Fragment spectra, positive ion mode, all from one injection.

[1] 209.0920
over 20%: [84.960 / 94.066 [C6H8N+ from *c1ccccc1N] / 120.045 [C7H6NO+ from *C(=O)c1ccccc1N] / 136.076 [C8H10NO+ from *CC(=O)c1ccccc1N] / 146.060 [C9H8NO+ (loss of CH5NO2)] / 150.055 [C8H8NO2+ (loss of C2H5NO)] / 174.055 [C10H8NO2+ (loss of H2O + NH3)] / 192.066 [C10H10NO3+ (loss of NH3)]]
5 to 20%: [74.024 [C2H4NO2+] / 99.008 [C4H3O3+] / 102.971 / 118.065 [C8H8N+ (loss of C2H5NO3)] / 143.997 / 164.070]
Call: [M+H]+ of Kynurenine (C10H12N2O3); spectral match. Nc1ccccc1C(=O)CC(N)C(=O)O. Belongs to Organooxygen compounds. Observed at 387 s.

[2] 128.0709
over 20%: [55.055 [C4H7+ (loss of C2H3NO2)] / 82.066 [C5H8N+ (loss of CH2O2)] / 128.071 [C6H10NO2+ precursor]]
5 to 20%: [83.069 / 96.034 / 100.076 [C5H10NO+ (loss of CO)] / 105.039]
up to 5%: [56.966 / 105.004]
Call: The ion is C6H10NO2+. Observed at 393 s.
Structure candidates, most likely first: O=C(O)C1=NCCCC1 as [M+H]+ (31%); Isoguvacine, O=C(O)C1=CCNCC1 as [M+H]+ (7%); O=C(O)C1CCC(O)CN1 as [M+H-H2O]+ (4%); 4-Methylene-proline, C=C1CNC(C(=O)O)C1 as [M+H]+ (4%); not listed (54%)

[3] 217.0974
over 20%: [85.029 [C4H5O2+]]
5 to 20%: [60.082 / 159.065]
up to 5%: [173.108]
Call: Best ion formula, uncertain: C12H13N2O2+. Observed at 395 s.

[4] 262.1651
over 20%: [85.029 [C4H5O2+] / 145.050 [C6H9O4+] / 262.165 [C12H24NO5+ precursor]]
5 to 20%: [60.082 [C3H10N+] / 185.081 [C9H13O4+ (loss of C3H11NO)]]
up to 5%: [144.102]
Call: [M+H]+ of CAR 5:0;O, C12H23NO5 (rule-based lipid annotation). Observed at 396 s.

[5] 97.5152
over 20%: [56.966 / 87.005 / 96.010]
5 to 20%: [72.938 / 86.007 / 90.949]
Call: Unknown. Observed at 400 s.

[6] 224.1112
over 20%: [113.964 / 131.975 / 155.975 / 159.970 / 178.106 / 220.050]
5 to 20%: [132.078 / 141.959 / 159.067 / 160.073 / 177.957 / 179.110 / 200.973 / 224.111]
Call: No confident match or formula. Observed at 403 s.

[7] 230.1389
over 20%: [85.029 [C4H5O2+] / 171.065 [C8H11O4+ (loss of C3H9N)] / 230.139 [C11H20NO4+ precursor]]
5 to 20%: [60.082 [C3H10N+]]
Call: CAR 4:1, C11H19NO4, [M+H]+; acylcarnitine by its class-specific fragments. Observed at 411 s.

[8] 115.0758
over 20%: [56.966 / 69.071 [C5H9+ (loss of CH2O2)] / 71.030 / 73.066 [C4H9O+ (loss of C2H2O)] / 80.035]
5 to 20%: [55.055 [C4H7+ (loss of C2H4O2)] / 70.066 / 72.029 / 72.938 / 81.034 [C5H5O+ (loss of CH6O)] / 90.948 / 97.065 [C6H9O+ (loss of H2O)] / 115.076 [C6H11O2+ precursor]]
up to 5%: [70.074]
Call: Ion C6H11O2+, likely [M+H]+ of C6H10O2; structure open. Likely class: Lactones. Observed at 413 s.
Structure candidates for C6H10O2 [M+H]+, most likely first: Caprolactone, O=C1CCCCCO1 (19%); 5-Hexanolide, CC1CCCC(=O)O1 (11%); Gamma-Caprolactone, CCC1CCC(=O)O1 (7%); Hexane-2,5-dione, CC(=O)CCC(C)=O (3%); not listed (60%)

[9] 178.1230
over 20%: [58.066 [C3H8N+] / 119.050 [C8H7O+ (loss of C3H9N)] / 132.081 [C9H10N+ (loss of C2H6O)] / 178.123 [C11H16NO+ precursor]]
5 to 20%: [55.935 / 91.055 [C7H7+ (loss of C4H9NO)] / 98.985 / 113.964 / 128.951 / 131.975 / 146.962 / 155.975]
up to 5%: [153.956 / 172.953]
Call: The ion is C11H16NO+. Observed at 414 s.
Structure candidates for C11H16NO [M]+, most likely first: (2-formylphenyl)methyl-trimethylazanium, C[N+](C)(C)Cc1ccccc1C=O (28%); trimethyl(phenacyl)azanium, C[N+](C)(C)CC(=O)c1ccccc1 (17%); (3-formylphenyl)methyl-trimethylazanium, C[N+](C)(C)Cc1cccc(C=O)c1 (11%); (4-formylphenyl)methyl-trimethylazanium, C[N+](C)(C)Cc1ccc(C=O)cc1 (7%); not listed (37%)

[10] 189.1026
over 20%: [162.092 [C10H12NO+ (loss of HCN)] / 189.103 [C11H13N2O+ precursor]]
5 to 20%: [73.040 [C2H5N2O+] / 88.953 / 160.076 [C10H10NO+ (loss of CH3N)] / 172.076 [C11H10NO+ (loss of NH3)]]
up to 5%: [84.961 / 86.061 [C4H8NO+] / 121.966 / 146.060 / 163.096 / 165.982 / 166.981 / 174.080]
Call: The ion is C11H13N2O+. Observed at 416 s.

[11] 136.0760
over 20%: [56.966 / 58.030 [C2H4NO+ (loss of C6H6)] / 91.055 [C7H7+ (loss of CH3NO)] / 118.065 [C8H8N+ (loss of H2O)] / 119.073 [C8H9N+•] / 136.076 [C8H10NO+ precursor]]
5 to 20%: [67.055 [C5H7+ (loss of C3H3NO)] / 71.030 / 76.040 / 79.055 [C6H7+ (loss of C2H3NO)] / 95.050 [C6H7O+ (loss of C2H3N)] / 112.028 / 113.060 / 120.077]
Call: The ion is C8H10NO+. Observed at 423 s.

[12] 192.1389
over 20%: [58.066 [C3H8N+] / 133.065 [C9H9O+ (loss of C3H9N)] / 192.139 [C12H18NO+ precursor]]
5 to 20%: [105.071 [C8H9+ (loss of C4H9NO)] / 107.960 / 128.020 / 139.982 / 146.030]
up to 5%: [100.025 / 134.069 / 167.978 / 174.092]
Call: The ion is C12H18NO+. Observed at 437 s.
Structure candidates for C12H18NO [M]+, most likely first: (4-acetylphenyl)methyl-trimethylazanium, CC(=O)c1ccc(C[N+](C)(C)C)cc1 (30%); not listed (70%)

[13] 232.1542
over 20%: [85.029 [C4H5O2+]]
5 to 20%: [60.082 [C3H10N+] / 173.081 [C8H13O4+ (loss of C3H9N)] / 232.154 [C11H22NO4+ precursor]]
Call: CAR 4:0, C11H22NO4, [M]+ (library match). Belongs to acylcarnitine. Observed at 442 s.

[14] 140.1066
over 20%: [74.097 [C4H12N+ (loss of C4H2O)] / 98.060 [C5H8NO+ (loss of C3H6)] / 98.984 / 108.081 [C7H10N+ (loss of CH4O)] / 140.107 [C8H14NO+ precursor]]
5 to 20%: [56.965 / 107.086 / 114.089 / 116.966 / 123.104]
up to 5%: [81.058 / 98.097 / 99.064 / 109.084]
Call: Ion C8H14NO+, likely [M+H]+ of C8H13NO; structure open. Observed at 445 s.
Structure candidates for C8H13NO [M+H]+, most likely first: CC1=CC(=NO)C(C)CC1 (in silico) (7%); N-(3,5-dimethylcyclohex-2-en-1-ylidene)hydroxylamine, CC1=CC(=NO)CC(C)C1 (4%); CC1=CC=CC(C)(C)N1O (in silico) (4%); not listed (85%)

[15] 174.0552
over 20%: [146.060 [C9H8NO+ (loss of CO)] / 150.014 / 174.055 [C10H8NO2+ precursor]]
5 to 20%: [84.961 / 122.020 / 147.064]
up to 5%: [99.004 / 151.938]
Call: Ion C10H8NO2+, likely [M+H]+ of C10H7NO2; structure open. Observed at 453 s.
Structure candidates for C10H7NO2 [M+H]+, most likely first: 2-quinolinecarboxylic acid, O=C(O)c1ccc2ccccc2n1 (47%); not listed (53%)

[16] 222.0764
over 20%: [148.076 [C9H10NO+ (loss of C2H2O3)] / 176.071 [C10H10NO2+ (loss of CH2O2)] / 176.981 / 199.997]
5 to 20%: [107.050 [C7H7O+] / 174.986 / 194.992]
up to 5%: [92.081 / 111.969 / 116.987 / 146.060 [C9H8NO+ (loss of C2H4O3)] / 157.974 / 177.075 / 194.082]
Call: Ion C11H12NO4+, likely [M+H]+ of C11H11NO4; structure open. Observed at 454 s.

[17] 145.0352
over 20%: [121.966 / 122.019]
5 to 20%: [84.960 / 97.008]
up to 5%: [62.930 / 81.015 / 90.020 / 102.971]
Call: Unassigned. Observed at 456 s.

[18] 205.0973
over 20%: [146.060 [C9H8NO+ (loss of C2H5NO)] / 188.071 [C11H10NO2+ (loss of NH3)]]
5 to 20%: [118.065 [C8H8N+ (loss of C3H5NO2)] / 132.081 [C9H10N+ (loss of C2H3NO2)] / 144.081 [C10H10N+ (loss of CH3NO2)] / 159.092 [C10H11N2+ (loss of CH2O2)] / 189.074]
up to 5%: [170.060 [C11H8NO+ (loss of H2O + NH3)]]
Call: Neutral formula C11H12N2O2 ([M+H]+); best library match Tryptophan, SMILES NC(Cc1c[nH]c2ccccc12)C(=O)O. Ambiguous: O=C(O)CNCc1c[nH]c2ccccc12 fits too. Class: Organoheterocyclic compounds / Indoles and derivatives. Observed at 458 s.

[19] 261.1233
over 20%: [116.071 [C5H10NO2+] / 158.060 [C10H8NO+] / 175.087 [C10H11N2O+ (loss of C4H6O2)] / 215.118 [C13H15N2O+ (loss of CH2O2)] / 261.123 [C14H17N2O3+ precursor]]
5 to 20%: [58.066 [C3H8N+] / 70.066 [C4H8N+] / 84.081 [C5H10N+] / 128.071 [C6H10NO2+] / 130.065 [C9H8N+] / 132.045 [C8H6NO+] / 160.076 [C10H10NO+] / 186.055 [C11H8NO2+ (loss of C3H9NO)] / 204.066 [C11H10NO3+ (loss of C3H7N)]]
Call: The ion is C14H17N2O3+. Likely class: Carboxylic acids and derivatives. Observed at 462 s.

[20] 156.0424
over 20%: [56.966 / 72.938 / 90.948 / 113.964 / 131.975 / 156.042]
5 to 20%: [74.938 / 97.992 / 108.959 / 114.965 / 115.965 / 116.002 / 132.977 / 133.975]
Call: No confident match or formula. Observed at 468 s.

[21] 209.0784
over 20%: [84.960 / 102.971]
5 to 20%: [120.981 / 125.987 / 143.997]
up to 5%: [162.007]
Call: Unassigned. Observed at 471 s.

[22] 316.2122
over 20%: [116.107 [C6H14NO+] / 123.117 [C9H15+] / 316.212 [C16H30NO5+ precursor]]
5 to 20%: [60.029 / 83.875 / 135.939 / 142.087 [C7H12NO2+]]
up to 5%: [81.071 [C6H9+]]
Call: Ion C16H30NO5+, likely [M+H]+ of C16H29NO5; structure open. Observed at 471 s.
Structure candidates for C16H29NO5 [M+H]+, most likely first: CCCON1C(C)(C)CC(OC(=O)CCC(=O)O)CC1(C)C (7%); COCCN1C(C)(C)CC(OC(=O)CCC(=O)O)CC1(C)C (in silico) (6%); not listed (87%)

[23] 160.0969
over 20%: [56.966 / 69.071 [C5H9+ (loss of C2H5NO3)] / 86.097 [C5H12N+ (loss of C2H2O3)] / 114.092 [C6H12NO+ (loss of CH2O2)]]
5 to 20%: [81.016 / 90.021 / 97.992 / 113.964 / 129.045 / 131.974 / 138.050]
up to 5%: [72.938 / 115.095 / 116.003]
Call: Ion C7H14NO3+, likely [M+H]+ of C7H13NO3; structure open. Likely class: Carboxylic acids and derivatives. Observed at 472 s.
Structure candidates for C7H13NO3 [M+H]+, most likely first: 2-formamido-3-methylpentanoic acid, CCC(C)C(NC=O)C(=O)O (32%); 2-formamido-4-methylpentanoic acid, CC(C)CC(NC=O)C(=O)O (12%); not listed (56%)

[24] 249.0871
over 20%: [58.066 [C3H8N+] / 130.065 [C9H8N+] / 157.077 [C10H9N2+ (loss of C2H4O4)] / 158.060 [C10H8NO+ (loss of C2H5NO3)] / 169.076 [C11H9N2+ (loss of CH4O4)] / 175.087 [C10H11N2O+ (loss of C2H2O3)] / 185.071 [C11H9N2O+ (loss of CH2O2 + H2O)] / 187.088 [C11H11N2O+ (loss of CH2O3)] / 189.074 / 203.082 [C11H11N2O2+ (loss of CH2O2)]]
5 to 20%: [84.960 / 140.144 / 202.963 / 231.076 [C12H11N2O3+ (loss of H2O)]]
Call: The ion is C12H13N2O4+. Observed at 479 s.

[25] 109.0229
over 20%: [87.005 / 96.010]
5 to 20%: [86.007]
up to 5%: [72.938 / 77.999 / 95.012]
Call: No annotation. Observed at 482 s.

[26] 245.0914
over 20%: [130.065 [C9H8N+] / 144.081 [C10H10N+] / 154.065 / 156.081 [C11H10N+ (loss of C2H3NO3)] / 158.096 [C11H12N+ (loss of C2HNO3)] / 171.091 [C11H11N2+ (loss of C2H2O3)] / 199.086 [C12H11N2O+ (loss of CH2O2)] / 200.070 [C12H10NO2+ (loss of CH3NO)]]
5 to 20%: [59.061 [C2H7N2+] / 173.107 [C11H13N2+ (loss of C2O3)] / 188.070 [C11H10NO2+ (loss of C2H3NO)] / 201.101]
up to 5%: [99.044]
Call: Ion C13H13N2O3+, likely [M+H]+ of C13H12N2O3; structure open. Observed at 492 s.
Structure candidates for C13H12N2O3 [M+H]+, most likely first: O=Cn1c2c(c3ccccc31)CC(C(=O)O)NC2 (28%); 4-(1H-indol-3-yl)-5-oxopyrrolidine-2-carboxylic acid, O=C(O)C1CC(c2c[nH]c3ccccc23)C(=O)N1 (9%); O=C1Cc2[nH]c3ccccc3c2CC(C(=O)O)N1 (5%); not listed (58%)

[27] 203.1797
over 20%: [95.086 [C7H11+] / 105.070 [C8H9+ (loss of C7H14)] / 109.102 [C8H13+ (loss of C7H10)] / 119.086 [C9H11+ (loss of C6H12)] / 121.102 [C9H13+ (loss of C6H10)] / 123.117 [C9H15+ (loss of C6H8)] / 133.102 [C10H13+ (loss of C5H10)] / 147.117 [C11H15+ (loss of C4H8)] / 203.180 [C15H23+ precursor]]
5 to 20%: [69.071 [C5H9+] / 81.071 [C6H9+] / 93.071 [C7H9+] / 107.086 [C8H11+ (loss of C7H12)] / 161.133 [C12H17+ (loss of C3H6)]]
Call: The ion is C15H23+. Observed at 508 s.

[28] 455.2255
over 20%: [217.032 [C6H10NaO7+] / 279.193 [C15H28NaO3+]]
5 to 20%: [199.022 [C6H8NaO6+] / 203.180 [C15H23+] / 280.197]
up to 5%: [147.118 [C11H15+] / 221.190 / 455.225 [C21H36NaO9+ precursor]]
Call: Ion C21H36NaO9+, likely [M+Na]+ of C21H36O9; structure open. Observed at 509 s.

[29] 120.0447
over 20%: [92.050 [C6H6N+ (loss of CO)] / 120.045 [C7H6NO+ precursor]]
5 to 20%: [65.039 [C5H5+ (loss of C2HNO)] / 93.053]
Call: [M+H-H2O]+ of C7H7NO2: 2-Aminobenzoic acid, Nc1ccccc1C(=O)O. Observed at 518 s.
Structure candidates for C7H7NO2 [M+H-H2O]+, most likely first: 2-Aminobenzoic acid, Nc1ccccc1C(=O)O (94%); not listed (6%)

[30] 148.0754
over 20%: [103.054 [C8H7+ (loss of CH3NO)] / 120.081 [C8H10N+ (loss of CO)] / 124.015]
5 to 20%: [93.070 [C7H9+ (loss of C2HNO)] / 105.070 [C8H9+ (loss of HNCO)] / 121.084 / 123.964 / 142.025]
Call: The ion is C9H10NO+. Observed at 520 s.
Structure candidates for C9H11NO2 [M+H-H2O]+, most likely first: Phenylalanine, NC(Cc1ccccc1)C(=O)O (18%); not listed (82%)

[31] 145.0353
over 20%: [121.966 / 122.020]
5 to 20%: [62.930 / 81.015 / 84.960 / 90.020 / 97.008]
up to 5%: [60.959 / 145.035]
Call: Not annotated. Observed at 529 s.

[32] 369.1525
over 20%: [193.121 [C10H18NaO2+] / 199.022 [C6H8NaO6+] / 217.032 [C6H10NaO7+] / 351.141 [C16H24NaO7+ (loss of H2O)] / 369.152 [C16H26NaO8+ precursor]]
5 to 20%: [93.071 [C7H9+] / 107.086 [C8H11+] / 135.117 [C10H15+] / 175.110 [C10H16NaO+] / 181.011 [C6H6NaO5+] / 352.147]
up to 5%: [87.100 / 142.013]
Call: Ion C16H26NaO8+, likely [M+Na]+ of C16H26O8; structure open. Observed at 536 s.

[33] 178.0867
over 20%: [132.081 [C9H10N+ (loss of CH2O2)]]
5 to 20%: [128.952 / 130.066 [C9H8N+ (loss of CH4O2)] / 133.085 / 146.962]
up to 5%: [105.071 [C8H9+ (loss of C2H3NO2)] / 114.972 / 121.029 / 135.044 [C8H7O2+ (loss of C2H5N)] / 150.092 / 155.975 / 178.087 [C10H12NO2+ precursor]]
Call: Ion C10H12NO2+, likely [M+H]+ of C10H11NO2; structure open. Observed at 537 s.
Structure candidates for C10H11NO2 [M+H]+, most likely first: 1,2,3,4-tetrahydroquinoline-2-carboxylic acid, O=C(O)C1CCc2ccccc2N1 (44%); 1,2,3,4-tetrahydroquinolin-2-yl formate, O=COC1CCc2ccccc2N1 (4%); not listed (52%)

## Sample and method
Source: Equus caballus
Health: equine metabolic syndrome
Method: dd-MS2 acquisition
Material: blood plasma
Study: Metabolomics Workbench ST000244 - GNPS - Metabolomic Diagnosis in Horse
Tags: Metabolomics Workbench, ST000244, comparison
MassIVE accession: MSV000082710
